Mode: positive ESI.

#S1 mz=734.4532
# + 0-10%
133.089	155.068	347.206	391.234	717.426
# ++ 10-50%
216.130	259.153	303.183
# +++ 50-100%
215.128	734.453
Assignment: Likely formula C33H64O16 ([M+NH4]+, ion C33H68NO16+). Retention time: 4.0 min.
Fragment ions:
734.453 C33H68NO16+ (precursor)
717.426 C33H65O16+
391.234 C19H35O8+
303.183 C18H25NO3+•
215.128 C11H19O4+
Candidates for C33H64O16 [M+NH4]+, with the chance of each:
O=C(O)CCCCCCCC(=O)OCCOCCOCCOCCOCCOCCOCCOCCOCCOCCOCCOCCO (in silico) (19%)
not listed (81%)

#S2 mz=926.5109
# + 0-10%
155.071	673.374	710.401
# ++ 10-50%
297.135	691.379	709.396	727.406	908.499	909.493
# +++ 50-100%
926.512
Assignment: [M+H]+ of C47H75NO17: Nystatin, CC1C=CC=CCCC=CC=CC=CC=CC(OC2OC(C)C(O)C(N)C2O)CC2OC(O)(CC(O)C(O)CCC(O)CC(O)CC(O)CC(=O)OC(C)C(C)C1O)CC(O)C2C(=O)O, or an isomer much like it. Class: Organooxygen compounds. Retention time: 4.2 min.
Fragment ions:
926.512 C47H76NO17+ (precursor)
908.499 C47H74NO16+
691.379 C33H57NO14+•
297.135 C15H21O6+
155.071 C8H11O3+
Candidates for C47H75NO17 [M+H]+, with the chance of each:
Nystatin, CC1C=CC=CCCC=CC=CC=CC=CC(OC2OC(C)C(O)C(N)C2O)CC2OC(O)(CC(O)C(O)CCC(O)CC(O)CC(O)CC(=O)OC(C)C(C)C1O)CC(O)C2C(=O)O (29%)
Amphotericin A, CC1C=CC=CCCC=CC=CC=CC=CC(OC2OC(C)C(O)C(N)C2O)CC2OC(O)(CC(O)CC(O)C(O)CCC(O)CC(O)CC(=O)OC(C)C(C)C1O)CC(O)C2C(=O)O (13%)
CC1C=CC=CC=CC=CC=CC=CC=CC(OC2OC(C)C(O)C(N)C2O)CC2OC(O)(CC(O)CC(O)C(O)CCC(O)CC(O)CC(=O)OC(C)C(C)C1O)CC(O)C2C(O)O (12%)
CC1C=CC=CC=CC=CC=CC=CC=CC(OC2OC(C)C(O)C(N)C2O)CC2OC(O)(CC(O)CC(O)C(O)CCC(O)CC(O)CC(O)OC(C)C(C)C1O)CC(O)C2C(=O)O (11%)
CC(O)C(C)C1OC(=O)CC(O)CC(O)CC(O)CCC(O)C(O)CC2(O)CC(O)C(C(=O)O)C(CC(OC3OC(C)C(O)C(N)C3O)C=CC=CC=CC=CCCC=CC=CC1C)O2 (7%)
not listed (28%)

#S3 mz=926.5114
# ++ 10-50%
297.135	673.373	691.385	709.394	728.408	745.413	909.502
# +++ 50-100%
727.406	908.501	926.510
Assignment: C47H75NO17, [M+H]+: Nystatin or an isomer (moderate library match). CC1C=CC=CCCC=CC=CC=CC=CC(OC2OC(C)C(O)C(N)C2O)CC2OC(O)(CC(O)C(O)CCC(O)CC(O)CC(O)CC(=O)OC(C)C(C)C1O)CC(O)C2C(=O)O. Compound class: Organic oxygen compounds > Organooxygen compounds. Retention time: 4.3 min.
Fragment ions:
926.510 C47H76NO17+ (precursor)
908.501 C47H74NO16+
728.408 C33H62NO16+
297.135 C15H21O6+

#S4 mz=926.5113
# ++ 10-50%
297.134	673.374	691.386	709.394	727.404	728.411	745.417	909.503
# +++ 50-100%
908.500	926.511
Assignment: Formula C47H75NO17, ion [M+H]+. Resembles Nystatin (CC1C=CC=CCCC=CC=CC=CC=CC(OC2OC(C)C(O)C(N)C2O)CC2OC(O)(CC(O)C(O)CCC(O)CC(O)CC(O)CC(=O)OC(C)C(C)C1O)CC(O)C2C(=O)O) but not peak for peak; possibly an isomer. (Organic oxygen compounds / Organooxygen compounds). Retention time: 4.3 min.
Fragment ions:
926.511 C47H76NO17+ (precursor)
908.500 C47H74NO16+
745.417 C41H61O12+
297.134 C15H21O6+

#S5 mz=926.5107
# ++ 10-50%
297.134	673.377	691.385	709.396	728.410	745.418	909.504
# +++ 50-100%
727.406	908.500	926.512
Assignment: C47H75NO17, [M+H]+: Nystatin or an isomer (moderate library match). CC1C=CC=CCCC=CC=CC=CC=CC(OC2OC(C)C(O)C(N)C2O)CC2OC(O)(CC(O)C(O)CCC(O)CC(O)CC(O)CC(=O)OC(C)C(C)C1O)CC(O)C2C(=O)O. (Organic oxygen compounds / Organooxygen compounds). Retention time: 4.3 min.
Fragment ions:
926.512 C47H76NO17+ (precursor)
908.500 C47H74NO16+
745.418 C41H61O12+
297.134 C15H21O6+

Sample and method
Source: Homo sapiens
MS platform: maXis impact HD
Method: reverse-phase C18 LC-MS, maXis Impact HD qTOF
Extract: 90% ethanol-water
Material: stool (fecal swab)
Data set: American Gut Phase 1 - Metabolomics
Accession: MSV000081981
